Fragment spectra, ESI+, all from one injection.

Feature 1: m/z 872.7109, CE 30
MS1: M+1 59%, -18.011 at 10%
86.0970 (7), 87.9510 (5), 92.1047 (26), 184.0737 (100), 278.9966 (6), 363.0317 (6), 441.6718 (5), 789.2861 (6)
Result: Level 3: PC 42:1 | C50H98NO8P | [M+H]+. Retention 3.4 min.
Annotated peaks: 86.0970 C5H12N+; 184.0737 C5H15NO4P+

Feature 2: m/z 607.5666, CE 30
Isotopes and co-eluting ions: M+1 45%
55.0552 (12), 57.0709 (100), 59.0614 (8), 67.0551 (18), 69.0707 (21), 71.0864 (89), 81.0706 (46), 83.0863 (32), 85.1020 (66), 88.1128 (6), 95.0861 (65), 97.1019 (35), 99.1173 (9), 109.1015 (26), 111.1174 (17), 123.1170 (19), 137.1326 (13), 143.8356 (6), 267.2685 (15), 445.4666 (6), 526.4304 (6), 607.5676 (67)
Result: The ion is C39H75O4+. Class: Glycerolipids. (p = 1.00). Retention 3.4 min.
Annotated peaks: 55.0552 C4H7+; 57.0709 C4H9+; 67.0551 C5H7+; 69.0707 C5H9+; 71.0864 C5H11+; 81.0706 C6H9+; 83.0863 C6H11+; 85.1020 C6H13+; 95.0861 C7H11+; 97.1019 C7H13+; 99.1173 C7H15+; 109.1015 C8H13+; 111.1174 C8H15+; 123.1170 C9H15+; 137.1326 C10H17+; 607.5676 C39H75O4+ (precursor)

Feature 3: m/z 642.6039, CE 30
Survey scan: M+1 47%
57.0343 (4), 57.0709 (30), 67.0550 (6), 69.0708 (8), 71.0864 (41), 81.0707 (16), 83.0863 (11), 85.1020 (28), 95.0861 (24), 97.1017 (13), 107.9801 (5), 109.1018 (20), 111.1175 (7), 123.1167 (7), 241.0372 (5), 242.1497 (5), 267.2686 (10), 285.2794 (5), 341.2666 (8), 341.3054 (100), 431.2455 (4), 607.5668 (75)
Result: Lipid: DG 18:0_18:0 (C39H76O5, [M+NH4]+). Retention 3.4 min.
Annotated peaks: 57.0343 C3H5O+; 57.0709 C4H9+; 67.0550 C5H7+; 69.0708 C5H9+; 71.0864 C5H11+; 81.0707 C6H9+; 83.0863 C6H11+; 85.1020 C6H13+; 95.0861 C7H11+; 97.1017 C7H13+; 109.1018 C8H13+; 111.1175 C8H15+; 123.1167 C9H15+; 267.2686 C18H35O+; 285.2794 C18H37O2+

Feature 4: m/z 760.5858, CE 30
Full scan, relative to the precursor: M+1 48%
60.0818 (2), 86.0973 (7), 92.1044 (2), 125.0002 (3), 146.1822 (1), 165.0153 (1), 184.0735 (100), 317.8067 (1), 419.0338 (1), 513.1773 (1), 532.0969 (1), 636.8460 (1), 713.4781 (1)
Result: phosphatidylcholine; PC 34:1; C42H82NO8P; [M+H]+. Only the total of carbons and double bonds is known. Retention 3.5 min.
Annotated peaks: 86.0973 C5H12N+; 184.0735 C5H15NO4P+

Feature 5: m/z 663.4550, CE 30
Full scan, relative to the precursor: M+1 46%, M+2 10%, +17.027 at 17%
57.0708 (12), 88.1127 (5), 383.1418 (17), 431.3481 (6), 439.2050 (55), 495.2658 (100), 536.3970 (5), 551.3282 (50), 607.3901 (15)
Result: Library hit: Tris(2,4-di-tert-butylphenyl)phosphate; C42H63O4P; [M+H]+; C(C)(C)(C)c1cc(C(C)(C)C)ccc1OP(=O)(Oc1ccc(C(C)(C)C)cc1C(C)(C)C)Oc1ccc(C(C)(C)C)cc1C(C)(C)C. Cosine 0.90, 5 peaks. Retention 3.5 min.
Annotated peaks: 383.1418 C22H24O4P+; 439.2050 C26H32O4P+

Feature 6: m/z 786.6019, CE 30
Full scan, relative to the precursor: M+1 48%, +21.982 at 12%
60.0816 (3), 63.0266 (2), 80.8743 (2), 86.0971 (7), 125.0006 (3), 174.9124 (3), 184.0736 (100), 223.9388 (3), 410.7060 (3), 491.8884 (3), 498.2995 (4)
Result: phosphatidylcholine; PC 36:2; C44H84NO8P; [M+H]+. Retention 3.5 min.
Annotated peaks: 86.0971 C5H12N+; 184.0736 C5H15NO4P+

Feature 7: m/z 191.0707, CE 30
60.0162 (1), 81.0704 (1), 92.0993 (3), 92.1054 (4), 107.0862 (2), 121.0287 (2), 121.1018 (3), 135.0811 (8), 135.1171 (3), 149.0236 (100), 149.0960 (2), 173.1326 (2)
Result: The ion is C11H11O3+. (p = 0.96). Retention 3.5 min.
Possible structures for C11H12O4 [M+H-H2O]+ (probability): 2-propoxycarbonylbenzoic acid, CCCOC(=O)c1ccccc1C(=O)O (0.24); not listed (0.76)
Annotated peaks: 135.0811 C9H11O+; 149.0236 C8H5O3+

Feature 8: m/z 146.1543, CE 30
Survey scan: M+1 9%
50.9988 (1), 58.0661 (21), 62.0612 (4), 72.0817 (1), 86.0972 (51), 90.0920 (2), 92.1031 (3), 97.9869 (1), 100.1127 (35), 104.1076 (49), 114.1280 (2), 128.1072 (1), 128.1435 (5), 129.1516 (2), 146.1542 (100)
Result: C8H20NO+; most likely C8H19NO as [M+H]+. No structure assigned. Class: Organonitrogen compounds. (p = 0.90). Retention 3.5 min.
Possible structures for C8H19NO [M+H]+ (probability): N-ethyl-N-propylpropan-1-amine oxide, CCC[N+]([O-])(CC)CCC (0.31); CCCC[N+](C)([O-])CCC (in silico) (0.06); not listed (0.63)
Annotated peaks: 58.0661 C3H8N+; 62.0612 C2H8NO+; 86.0972 C5H12N+; 100.1127 C6H14N+; 104.1076 C5H14NO+; 114.1280 C7H16N+; 128.1435 C8H18N+; 146.1542 C8H20NO+ (precursor)

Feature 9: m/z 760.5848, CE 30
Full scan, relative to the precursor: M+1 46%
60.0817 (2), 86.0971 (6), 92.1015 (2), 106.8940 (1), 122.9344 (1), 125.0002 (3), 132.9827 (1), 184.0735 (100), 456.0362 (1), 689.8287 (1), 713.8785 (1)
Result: Level 3: PC 34:1 | C42H82NO8P | [M+H]+. Retention 3.6 min.
Annotated peaks: 86.0971 C5H12N+; 184.0735 C5H15NO4P+

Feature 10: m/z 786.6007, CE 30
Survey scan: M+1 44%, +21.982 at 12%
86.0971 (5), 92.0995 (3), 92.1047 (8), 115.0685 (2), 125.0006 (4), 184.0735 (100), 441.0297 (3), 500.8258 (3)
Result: phosphatidylcholine; PC 36:2; C44H84NO8P; [M+H]+. Sum composition; the individual chains are not resolved. Retention 3.6 min.
Annotated peaks: 86.0971 C5H12N+; 125.0006 C2H6O4P+; 184.0735 C5H15NO4P+

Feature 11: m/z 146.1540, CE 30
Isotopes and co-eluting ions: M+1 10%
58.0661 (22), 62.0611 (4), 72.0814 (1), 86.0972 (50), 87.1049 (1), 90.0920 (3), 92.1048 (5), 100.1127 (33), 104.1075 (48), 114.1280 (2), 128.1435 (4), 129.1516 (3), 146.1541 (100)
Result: C8H20NO+; most likely C8H19NO as [M+H]+. No structure assigned. (p = 0.90). Retention 3.7 min.
Possible structures for C8H19NO [M+H]+ (probability): N-ethyl-N-propylpropan-1-amine oxide, CCC[N+]([O-])(CC)CCC (0.31); CCCC[N+](C)([O-])CCC (in silico) (0.06); not listed (0.63)
Annotated peaks: 58.0661 C3H8N+; 62.0611 C2H8NO+; 86.0972 C5H12N+; 90.0920 C4H12NO+; 100.1127 C6H14N+; 104.1075 C5H14NO+; 114.1280 C7H16N+; 128.1435 C8H18N+; 146.1541 C8H20NO+ (precursor)

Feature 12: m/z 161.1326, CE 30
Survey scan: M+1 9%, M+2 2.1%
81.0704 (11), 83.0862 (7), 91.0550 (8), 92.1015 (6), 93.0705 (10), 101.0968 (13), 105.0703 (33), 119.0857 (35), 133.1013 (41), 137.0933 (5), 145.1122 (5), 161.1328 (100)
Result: The ion is C12H17+. May be an in-source fragment. (p = 0.99). Retention 3.7 min.
Annotated peaks: 81.0704 C6H9+; 83.0862 C6H11+; 91.0550 C7H7+; 93.0705 C7H9+; 105.0703 C8H9+; 119.0857 C9H11+; 133.1013 C10H13+; 161.1328 C12H17+ (precursor)

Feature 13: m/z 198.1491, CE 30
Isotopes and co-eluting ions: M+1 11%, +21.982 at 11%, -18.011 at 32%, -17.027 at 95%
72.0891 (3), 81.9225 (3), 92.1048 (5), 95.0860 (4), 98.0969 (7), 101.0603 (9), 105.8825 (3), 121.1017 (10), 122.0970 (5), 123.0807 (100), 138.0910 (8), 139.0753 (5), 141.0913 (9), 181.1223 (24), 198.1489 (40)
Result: The ion is C11H20NO2+. (p = 1.00). Retention 3.7 min.
Annotated peaks: 98.0969 C6H12N+; 101.0603 C5H9O2+; 121.1017 C9H13+; 122.0970 C8H12N+; 123.0807 C8H11O+; 139.0753 C8H11O2+; 141.0913 C8H13O2+; 198.1489 C11H20NO2+ (precursor)

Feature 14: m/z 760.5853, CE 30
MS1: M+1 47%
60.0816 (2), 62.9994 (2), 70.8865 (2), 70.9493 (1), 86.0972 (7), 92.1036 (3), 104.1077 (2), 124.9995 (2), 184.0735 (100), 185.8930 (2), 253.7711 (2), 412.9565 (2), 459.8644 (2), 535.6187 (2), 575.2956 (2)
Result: Level 3: PC 34:1 | C42H82NO8P | [M+H]+. Retention 3.7 min.
Annotated peaks: 86.0972 C5H12N+; 184.0735 C5H15NO4P+

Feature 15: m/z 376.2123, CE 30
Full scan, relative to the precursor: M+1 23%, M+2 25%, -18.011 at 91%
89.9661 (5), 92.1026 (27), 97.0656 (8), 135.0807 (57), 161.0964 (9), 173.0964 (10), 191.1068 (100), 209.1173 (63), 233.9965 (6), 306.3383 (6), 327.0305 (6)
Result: The ion is C21H30NO5+. This ion alone may not settle the call. (p = 0.98). Retention 3.8 min.
Annotated peaks: 97.0656 C6H9O+; 135.0807 C9H11O+; 161.0964 C11H13O+; 173.0964 C12H13O+; 191.1068 C12H15O2+

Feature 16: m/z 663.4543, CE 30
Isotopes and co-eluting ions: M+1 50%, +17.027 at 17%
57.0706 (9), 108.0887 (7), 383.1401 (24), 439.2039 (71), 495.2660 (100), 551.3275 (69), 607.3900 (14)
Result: [M+H]+ of Tris(2,4-di-tert-butylphenyl)phosphate (C42H63O4P); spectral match. C(C)(C)(C)c1ccc(OP(=O)(Oc2ccc(C(C)(C)C)cc2C(C)(C)C)Oc2ccc(C(C)(C)C)cc2C(C)(C)C)c(C(C)(C)C)c1. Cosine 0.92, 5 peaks. Retention 3.8 min.
Annotated peaks: 439.2039 C26H32O4P+

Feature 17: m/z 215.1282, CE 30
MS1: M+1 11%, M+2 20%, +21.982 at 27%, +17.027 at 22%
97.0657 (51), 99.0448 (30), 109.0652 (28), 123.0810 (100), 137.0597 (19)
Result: C11H19O4+; most likely C11H18O4 as [M+H]+. No structure assigned. (p = 0.91). Retention 3.8 min.
Annotated peaks: 97.0657 C6H9O+; 99.0448 C5H7O2+; 109.0652 C7H9O+; 123.0810 C8H11O+; 137.0597 C8H9O2+

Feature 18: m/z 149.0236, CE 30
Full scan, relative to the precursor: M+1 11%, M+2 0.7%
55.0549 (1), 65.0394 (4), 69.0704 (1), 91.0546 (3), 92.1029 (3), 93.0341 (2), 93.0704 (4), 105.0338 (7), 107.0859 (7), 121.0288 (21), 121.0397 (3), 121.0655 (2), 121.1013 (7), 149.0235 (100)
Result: The ion is C8H5O3+. May be an in-source fragment. (p = 1.00). Retention 3.8 min.
Annotated peaks: 65.0394 C5H5+; 93.0341 C6H5O+; 105.0338 C7H5O+; 121.0288 C7H5O2+; 149.0235 C8H5O3+ (precursor)

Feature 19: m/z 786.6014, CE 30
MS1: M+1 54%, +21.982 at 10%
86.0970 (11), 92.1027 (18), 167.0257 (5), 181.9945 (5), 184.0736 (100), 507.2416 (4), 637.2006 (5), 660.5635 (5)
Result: PC 36:2, C44H84NO8P, [M+H]+; phosphatidylcholine by its class-specific fragments. Retention 3.8 min.
Annotated peaks: 86.0970 C5H12N+; 184.0736 C5H15NO4P+

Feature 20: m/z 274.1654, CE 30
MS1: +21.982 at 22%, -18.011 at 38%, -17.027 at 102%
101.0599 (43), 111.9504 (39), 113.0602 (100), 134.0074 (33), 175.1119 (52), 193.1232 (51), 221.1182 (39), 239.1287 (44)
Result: C13H24NO5+; most likely C13H20O5 as [M+NH4]+. No structure assigned. (p = 0.93). Retention 3.8 min.
Possible structures for C13H20O5 [M+NH4]+ (probability): CC1CC(C)(C2OC(=O)C(C)C(O)C2C)OC1=O (0.13); not listed (0.87)
Annotated peaks: 101.0599 C5H9O2+; 113.0602 C6H9O2+; 175.1119 C12H15O+; 193.1232 C12H17O2+; 221.1182 C13H17O3+; 239.1287 C13H19O4+

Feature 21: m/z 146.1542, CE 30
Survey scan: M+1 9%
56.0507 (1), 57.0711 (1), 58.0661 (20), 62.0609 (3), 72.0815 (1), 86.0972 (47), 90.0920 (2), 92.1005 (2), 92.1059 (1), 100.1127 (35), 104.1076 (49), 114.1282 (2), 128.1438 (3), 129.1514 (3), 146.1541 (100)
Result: C8H20NO+; most likely C8H19NO as [M+H]+. No structure assigned. Class: Organonitrogen compounds. (p = 0.90). Retention 3.8 min.
Possible structures for C8H19NO [M+H]+ (probability): N-ethyl-N-propylpropan-1-amine oxide, CCC[N+]([O-])(CC)CCC (0.31); CCCC[N+](C)([O-])CCC (in silico) (0.06); not listed (0.63)
Annotated peaks: 58.0661 C3H8N+; 62.0609 C2H8NO+; 86.0972 C5H12N+; 90.0920 C4H12NO+; 100.1127 C6H14N+; 104.1076 C5H14NO+; 114.1282 C7H16N+; 128.1438 C8H18N+; 146.1541 C8H20NO+ (precursor)

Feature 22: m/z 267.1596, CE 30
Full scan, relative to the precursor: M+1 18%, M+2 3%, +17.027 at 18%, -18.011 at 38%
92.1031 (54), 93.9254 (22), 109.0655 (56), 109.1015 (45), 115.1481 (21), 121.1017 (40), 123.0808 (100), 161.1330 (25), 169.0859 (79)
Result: The ion is C15H23O4+. (p = 1.00). Retention 3.9 min.
Annotated peaks: 109.0655 C7H9O+; 109.1015 C8H13+; 115.1481 C8H19+; 121.1017 C9H13+; 123.0808 C8H11O+; 161.1330 C12H17+; 169.0859 C9H13O3+

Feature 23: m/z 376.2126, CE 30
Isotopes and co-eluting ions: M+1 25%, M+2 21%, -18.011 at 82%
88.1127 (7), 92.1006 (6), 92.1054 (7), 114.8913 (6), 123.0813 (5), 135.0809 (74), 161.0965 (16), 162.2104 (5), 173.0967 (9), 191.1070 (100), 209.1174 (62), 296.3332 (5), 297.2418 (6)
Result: The ion is C21H30NO5+. Class: Benzene and substituted derivatives. (p = 1.00). Retention 3.9 min.
Annotated peaks: 123.0813 C8H11O+; 135.0809 C9H11O+; 161.0965 C11H13O+; 173.0967 C12H13O+; 191.1070 C12H15O2+

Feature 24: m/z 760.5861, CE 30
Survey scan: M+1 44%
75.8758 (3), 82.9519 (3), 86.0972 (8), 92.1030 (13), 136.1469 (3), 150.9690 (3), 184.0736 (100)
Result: [M+H]+ of PC 34:1, C42H82NO8P (rule-based lipid annotation). Sum composition; the individual chains are not resolved. Retention 3.9 min.
Annotated peaks: 86.0972 C5H12N+; 184.0736 C5H15NO4P+

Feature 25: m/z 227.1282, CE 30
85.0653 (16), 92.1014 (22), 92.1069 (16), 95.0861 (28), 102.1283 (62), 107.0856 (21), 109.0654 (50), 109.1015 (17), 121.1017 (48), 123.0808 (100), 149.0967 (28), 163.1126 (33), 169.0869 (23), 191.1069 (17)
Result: C12H19O4+; most likely C12H18O4 as [M+H]+. No structure assigned. (p = 0.94). Retention 3.9 min.
Annotated peaks: 85.0653 C5H9O+; 95.0861 C7H11+; 107.0856 C8H11+; 109.0654 C7H9O+; 109.1015 C8H13+; 121.1017 C9H13+; 123.0808 C8H11O+; 149.0967 C10H13O+; 163.1126 C11H15O+; 169.0869 C9H13O3+; 191.1069 C12H15O2+

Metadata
Organism: Homo sapiens
MS platform: Thermo Q Exactive Orbitrap
Sample: method: positive ion mode, C18 reversed phase; extract: methanol; strain: A375; material: melanoma cells; chromatography: Reversed phase; Phenomenex Kinetex C18 (30 x 2.1mm,1.7 um)
Project: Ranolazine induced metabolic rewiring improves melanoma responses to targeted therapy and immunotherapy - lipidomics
